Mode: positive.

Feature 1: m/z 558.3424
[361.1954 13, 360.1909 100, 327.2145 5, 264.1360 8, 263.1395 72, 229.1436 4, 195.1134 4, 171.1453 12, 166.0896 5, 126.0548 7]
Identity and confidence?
Composition C28H44N7O5+; not identified further. Another ion of the same compound would help confirm this. RT = 165 s.
Peak assignments: 126.0548 C6H8NO2+; 195.1134 C10H15N2O2+; 263.1395 C14H19N2O3+; 360.1909 C19H26N3O4+ (C9H18N4O lost)

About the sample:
Sample origin: Pseudomonas aeruginosa
Instrument: microTOF LC
Study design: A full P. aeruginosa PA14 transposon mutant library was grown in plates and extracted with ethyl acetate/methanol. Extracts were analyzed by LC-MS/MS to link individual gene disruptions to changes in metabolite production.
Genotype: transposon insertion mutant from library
Extract: ethyl acetate/methanol
Strain: PA14
Data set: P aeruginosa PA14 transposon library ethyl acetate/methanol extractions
Tags: proteomics
